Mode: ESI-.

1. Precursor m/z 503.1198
59.0137   114 "C2H3O2-", 87.0085   51 "C3H3O3-", 96.9599   316, 101.0244   23, 113.0244   28, 161.0451   28, 163.0398   22, 165.0711   24, 179.0344   22, 179.0557   66 "C6H11O6-", 193.0656   132 "C14H9O-", 209.0609   27, 211.0764   999 "C14H11O2-", 223.0762   88 "C15H11O2-", 233.0613   139 "C16H9O2-", 235.0765   204 "C16H11O2-", 251.0709   74 "C16H11O3-", 253.0868   332 "C16H13O3-", 279.0660   652 "C17H11O4-", 297.0773   143 "C17H13O5-", 305.0453   394, 323.0557   186 "C18H11O6- (C6H12O6 lost)", 383.1743   21, 459.1309   116 "C23H23O10- (CO2 lost)", 485.1082   88 "C24H21O11- (H2O lost)", 503.1231   25 "C24H23O12- (precursor)"
Likely formula C24H24O12 ([M-H]-, ion C24H23O12-). Collision energy 27.5.

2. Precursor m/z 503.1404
73.0293   79 "C3H5O2-", 75.0085   47 "C2H3O3-", 93.0344   151 "C6H5O-", 108.0210   100 "C6H4O2-•", 111.0452   101 "C6H7O2-", 123.0450   197 "C7H7O2-", 129.0189   20, 137.0245   88 "C7H5O3-", 143.0348   26, 152.0112   176 "C7H4O4-•", 155.0347   61 "C7H7O4-", 161.0248   20, 167.0348   999 "C8H7O4-", 173.0453   312 "C7H9O5-", 329.0881   243 "C14H17O9- (C7H10O5 lost)"
The ion is C21H27O14-. Likely class: Tannins. Collision energy 27.5.

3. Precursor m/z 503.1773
59.0138   405 "C2H3O2-", 71.0138   336 "C3H3O2-", 73.0294   91 "C3H5O2-", 83.0137   35, 85.0294   103 "C4H5O2-", 89.0242   95 "C3H5O3-", 93.0345   362 "C6H5O-", 99.0087   28, 101.0243   319 "C4H5O3-", 113.0243   232 "C5H5O3-", 136.0529   380 "C8H8O2-•", 137.0245   288 "C7H5O3-", 137.0607   999 "C8H9O2-", 161.0451   110 "C6H9O5-", 341.1224   113, 417.1404   30, 461.1681   234 "C20H29O12- (C2H2O lost)", 503.1765   444 "C22H31O13- (precursor)"
The ion is C22H31O13-. Collision energy 27.5.

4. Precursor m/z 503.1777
59.0138   999 "C2H3O2-", 69.0345   47 "C4H5O-", 71.0137   632 "C3H3O2-", 73.0294   789 "C3H5O2-", 81.0345   38, 83.0139   167 "C4H3O2-", 85.0295   181 "C4H5O2-", 87.0088   41 "C3H3O3-", 89.0244   286 "C3H5O3-", 93.0344   361 "C6H5O-", 95.0137   46 "C5H3O2-", 96.9599   53, 97.0293   142 "C5H5O2-", 99.0085   88 "C4H3O3-", 101.0243   744 "C4H5O3-", 113.0243   334 "C5H5O3-", 119.0347   49 "C4H7O4-", 125.0244   341 "C6H5O3-", 131.0347   101 "C5H7O4-", 135.0454   40 "C8H7O2-", 136.0524   187 "C8H8O2-•", 137.0244   986 "C7H5O3-", 137.0606   538 "C8H9O2-", 139.0395   26, 143.0348   42 "C6H7O4-", 149.0454   41 "C5H9O5-", 161.0450   182 "C6H9O5-", 221.0660   97, 229.2891   26, 263.0779   107 "C10H15O8-", 305.0878   146 "C12H17O9- (C10H14O4 lost)", 323.0991   105 "C12H19O10- (C10H12O3 lost)", 365.1093   294 "C14H21O11- (C8H10O2 lost)", 443.1565   200 "C20H27O11- (C2H4O2 lost)", 461.1694   250, 503.1758   335 "C22H31O13- (precursor)"
The ion is C22H31O13-. Collision energy 27.5.

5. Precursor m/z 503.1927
59.0138   289 "C2H3O2-", 71.0138   128 "C3H3O2-", 73.0294   70 "C3H5O2-", 83.0135   22, 85.0295   105 "C4H5O2-", 89.0243   66 "C3H5O3-", 101.0245   129 "C4H5O3-", 113.0243   69 "C5H5O3-", 269.1182   945 "C17H17O3-", 281.1181   471 "C18H17O3-", 311.1288   25, 413.1598   209, 425.1630   127, 431.1715   617 "C23H27O8- (C3H4O2 lost)", 443.1701   249, 473.1818   999 "C25H29O9- (CH2O lost)", 485.1814   405 "C26H29O9- (H2O lost)", 503.1933   21 "C26H31O10- (precursor)"
The ion is C26H31O10-. Likely class: 2-arylbenzofuran flavonoids. Collision energy 27.5.

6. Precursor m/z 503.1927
52.9395   42, 59.0138   903 "C2H3O2-", 76.0301   44, 248.0116   50, 257.0811   55, 313.0716   283 "C17H13O6- (C9H18O4 lost)", 325.1074   51, 353.1032   238 "C20H17O6- (C6H14O4 lost)", 398.1016   108 "C21H18O8-•", 413.1237   764 "C22H21O8- (C4H10O2 lost)", 443.1733   65 "C24H27O8- (C2H4O2 lost)", 488.1675   97, 503.1933   999 "C26H31O10- (precursor)"
Likely formula C26H32O10 ([M-H]-, ion C26H31O10-). Collision energy 27.5.

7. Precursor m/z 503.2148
59.0138   788 "C2H3O2-", 71.0137   146 "C3H3O2-", 71.0502   27, 73.0294   95 "C3H5O2-", 83.0137   23, 85.0295   104 "C4H5O2-", 89.0242   61 "C3H5O3-", 95.0138   25, 101.0242   176 "C4H5O3-", 113.0242   107 "C5H5O3-", 417.2130   68 "C20H33O9- (C3H2O3 lost)", 459.2236   999 "C22H35O10- (CO2 lost)"
Likely formula C23H36O12 ([M-H]-, ion C23H35O12-). Collision energy 27.5.

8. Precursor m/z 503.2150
59.0137   999 "C2H3O2-", 71.0136   235 "C3H3O2-", 73.0293   138 "C3H5O2-", 85.0292   51 "C4H5O2-", 89.0245   56 "C3H5O3-", 101.0244   231 "C4H5O3-", 106.0789   33, 113.0243   132 "C5H5O3-", 116.9286   37, 161.0246   43 "C9H5O3-", 161.0456   51 "C6H9O5-", 164.0715   71, 165.0748   56, 206.0826   117, 219.1394   52 "C14H19O2-", 221.1194   40 "C13H17O3-", 399.2016   282, 417.2099   127, 459.2218   243, 498.1838   34
Likely formula C23H36O12 ([M-H]-, ion C23H35O12-). Collision energy 27.5.

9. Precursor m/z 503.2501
59.0138   999 "C2H3O2-", 71.0138   187 "C3H3O2-", 73.0293   99 "C3H5O2-", 83.0742   20, 85.0296   38, 85.9944   20, 89.0243   178 "C3H5O3-", 101.0243   154 "C4H5O3-", 113.0241   151 "C5H5O3-", 119.0349   29, 149.0606   35, 161.0450   29, 378.3819   23, 399.2385   287 "C21H35O7- (C3H4O4 lost)", 417.2489   94 "C21H37O8- (C3H2O3 lost)", 459.2590   129
Likely formula C24H40O11 ([M-H]-, ion C24H39O11-). Likely class: Prenol lipids. Collision energy 27.5.

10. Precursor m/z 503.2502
59.0138   243 "C2H3O2-", 60.9950   11, 69.0345   12, 71.0138   126 "C3H3O2-", 71.0501   14, 73.0297   10, 85.0293   23 "C4H5O2-", 89.0242   129 "C3H5O3-", 96.9597   14, 97.0657   18 "C6H9O-", 101.0244   97 "C4H5O3-", 109.0658   55 "C7H9O-", 111.0810   11, 113.0241   57 "C5H5O3-", 119.0340   11, 127.0761   45 "C7H11O2-", 139.0765   24 "C8H11O2-", 149.0970   252 "C10H13O-", 151.9824   12, 173.0816   428 "C8H13O4-", 203.0924   107 "C9H15O5-", 305.1759   49 "C18H25O4- (C6H14O7 lost)", 341.1970   22 "C18H29O6- (C6H10O5 lost)", 503.2502   999 "C24H39O11- (precursor)"
Ion formula probably C24H39O11-. Collision energy 27.5.
Structure candidates for C24H40O11 [M-H]-, most likely first: CC1=CC(=O)CC(C)(C)C1CCC(C)OC1OC(COC2OCC(O)C(O)C2O)C(O)C(O)C1O, p=0.07 | Blumenol C O-[apiosyl-(1->6)-glucoside], CC1=CC(=O)CC(C)(C)C1CCC(C)OC1OC(COC2OCC(O)(CO)C2O)C(O)C(O)C1O, p=0.07 | something else, p=0.86

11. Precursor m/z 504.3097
78.9590   25, 242.0798   24, 279.2329   999 "C18H31O2-", 504.3099   276 "C25H47NO7P- (precursor)"
Likely formula C25H48NO7P ([M-H]-, ion C25H47NO7P-). Likely class: Glycerophospholipids. Collision energy 27.5.
Structure candidates for C25H48NO7P [M-H]-, most likely first: CCCCCC=CCC=CCCCCCCCC(=O)OCC(O)COP(=O)(O)OCCN(C)C (in silico), p=0.13 | CCCCCC=CCC=CCCCCCCCC(=O)OC(CO)COP(=O)(O)OCCN(C)C, p=0.13 | something else, p=0.74

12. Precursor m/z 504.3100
59.0138   88 "C2H3O2-", 78.9589   162 "O3P-", 152.9957   35, 168.0429   46 "C4H11NO4P-", 224.0696   81 "C7H15NO5P-", 227.2014   81 "C14H27O2-", 242.0799   28, 279.2329   999 "C18H31O2-", 403.2699   33, 504.3101   540 "C25H47NO7P- (precursor)"
Likely formula C25H48NO7P ([M-H]-, ion C25H47NO7P-). Likely class: Glycerophospholipids. Collision energy 27.5.
Structure candidates for C25H48NO7P [M-H]-, most likely first: CCCCCC=CCC=CCCCCCCCC(=O)OCC(O)COP(=O)(O)OCCN(C)C (in silico), p=0.13 | CCCCCC=CCC=CCCCCCCCC(=O)OC(CO)COP(=O)(O)OCCN(C)C, p=0.13 | something else, p=0.74

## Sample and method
Study organism: Selaginella moellendorffii
Mass spectrometer: Q Exactive
Project: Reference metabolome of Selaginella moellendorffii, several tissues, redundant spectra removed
